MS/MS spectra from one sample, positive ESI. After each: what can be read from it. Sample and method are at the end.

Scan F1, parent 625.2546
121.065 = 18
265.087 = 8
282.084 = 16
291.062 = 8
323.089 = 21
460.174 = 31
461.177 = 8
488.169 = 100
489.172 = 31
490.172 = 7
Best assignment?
Peaks explained: 488.169 C28H26NO7+, 460.174 C27H26NO6+. C36H37N2O8+; most likely C36H36N2O8 as [M+H]+. No structure assigned. Confidence 0.99. It comes off at 735 s.
Candidates for C36H36N2O8 [M+H]+, with the chance of each: 0.11 Cannabisin D, COc1cc(C2c3cc(O)c(OC)cc3C=C(C(=O)NCCc3ccc(O)cc3)C2C(=O)NCCc2ccc(O)cc2)ccc1O; 0.05 COc1cc(C2c3cc(O)c(OC)cc3C(=CC(=O)NCCc3ccc(O)cc3)C2C(=O)NCCc2ccc(O)cc2)ccc1O; 0.03 Grossamide or its isomer, COc1cc(C2Oc3c(OC)cc(C=CC(=O)NCCc4ccc(O)cc4)cc3C2C(=O)NCCc2ccc(O)cc2)ccc1O; 0.03 COc1cc(C=C(C(=O)NCCc2ccc(O)cc2)C(=Cc2ccc(O)c(OC)c2)C(=O)NCCc2ccc(O)cc2)ccc1O; 0.78 not listed

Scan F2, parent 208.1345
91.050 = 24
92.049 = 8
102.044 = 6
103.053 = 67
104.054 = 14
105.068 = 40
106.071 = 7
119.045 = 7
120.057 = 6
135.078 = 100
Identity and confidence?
Assigned ions: 135.078 C9H11O+, 103.053 C8H7+. Ion formula C12H18NO2+; adduct and structure open. Confidence 0.92. It comes off at 710 s.

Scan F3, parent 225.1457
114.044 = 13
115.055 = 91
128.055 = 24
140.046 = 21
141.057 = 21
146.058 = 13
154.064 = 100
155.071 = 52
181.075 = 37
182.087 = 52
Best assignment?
Not annotated. It comes off at 587 s.

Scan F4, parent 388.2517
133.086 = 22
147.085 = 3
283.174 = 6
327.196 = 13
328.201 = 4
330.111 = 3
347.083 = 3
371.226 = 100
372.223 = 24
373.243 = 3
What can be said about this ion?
Ion formula C16H38NO9+; adduct and structure open. Likely class: Organooxygen compounds. Confidence 0.99. It comes off at 401 s.

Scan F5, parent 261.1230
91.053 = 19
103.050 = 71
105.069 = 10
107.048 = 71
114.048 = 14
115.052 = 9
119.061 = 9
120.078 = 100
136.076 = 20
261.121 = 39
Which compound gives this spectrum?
Tentative composition C14H17N2O3+. Confidence 0.82. It comes off at 404 s.

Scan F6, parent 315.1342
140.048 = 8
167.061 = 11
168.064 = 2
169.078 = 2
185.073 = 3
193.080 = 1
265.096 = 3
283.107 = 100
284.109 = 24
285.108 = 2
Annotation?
Main product ions: 283.107 C16H15N2O3+, 167.061 C11H7N2+. C17H19N2O4+; most likely C17H18N2O4 as [M+H]+. No structure assigned. Confidence 0.96. It comes off at 458 s.
Candidates for C17H18N2O4 [M+H]+, with the chance of each: 0.30 DMCM, CCc1c(C(=O)OC)ncc2[nH]c3cc(OC)c(OC)cc3c12; 0.03 COC(=O)c1nn(-c2ccc(OC)cc2)c2c1C(=O)CCCC2; 0.03 COC(=O)c1c(C)nc(C)c(C(=O)OC)c1-c1ccc(N)cc1; 0.03 CCOC(=O)c1ncc2[nH]c3cccc(CO)c3c2c1COC; 0.61 not listed

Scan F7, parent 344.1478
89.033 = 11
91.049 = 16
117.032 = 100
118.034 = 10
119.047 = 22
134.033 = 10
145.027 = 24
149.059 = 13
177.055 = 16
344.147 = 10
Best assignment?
Assigned ions: 177.055 C10H9O3+, 145.027 C9H5O2+, 119.047 C8H7O+, 117.032 C8H5O+. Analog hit: feruloyltyramine | COc1cc(C=CC(=O)NCCc2ccc(O)cc2)ccc1O | [M+H]+ | delta +30.0106 | +CH2O. So [M+H]+ of C19H21NO5. Treat the relationship as a lead only. It comes off at 691 s.

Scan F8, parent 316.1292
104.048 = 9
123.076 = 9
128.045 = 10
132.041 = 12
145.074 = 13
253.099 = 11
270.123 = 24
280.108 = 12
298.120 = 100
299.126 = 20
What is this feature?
Assigned ions: 298.120 C16H16N3O3+, 280.108 C16H14N3O2+, 270.123 C15H16N3O2+, 145.074 C9H9N2+. C16H18N3O4+; most likely C16H17N3O4 as [M+H]+. No structure assigned. Confidence 0.90. It comes off at 400 s.
Candidates for C16H17N3O4 [M+H]+, with the chance of each: 0.19 Asperochramide D, O=C1NC(CC2(O)C(=O)Nc3ccccc32)C(=O)N2CCCC12; 0.03 O=C1C2CCCN2C(=O)C2(O)CC3(O)c4ccccc4NC3N12 (in silico); 0.03 O=C1C2C(O)C3(O)c4ccccc4NC3N2C(=O)C2CCCN12 (in silico); 0.75 not listed

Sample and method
Organism: Bacteria (unidentified marine isolate)
Instrument: micrOTOF-Q II
Study design: Marine bacteria isolates were grown in A1 liquid medium and extracted with ethyl acetate for molecular networking. Isolates are annotated with insecticidal and cytotoxic activity and origin.
Sample: material: bacterial culture extract; method: C18 reverse phase, ESI positive, micrOTOF-Q II; insecticidal activity class: C; medium: A1 liquid medium; extract: ethyl acetate
Study: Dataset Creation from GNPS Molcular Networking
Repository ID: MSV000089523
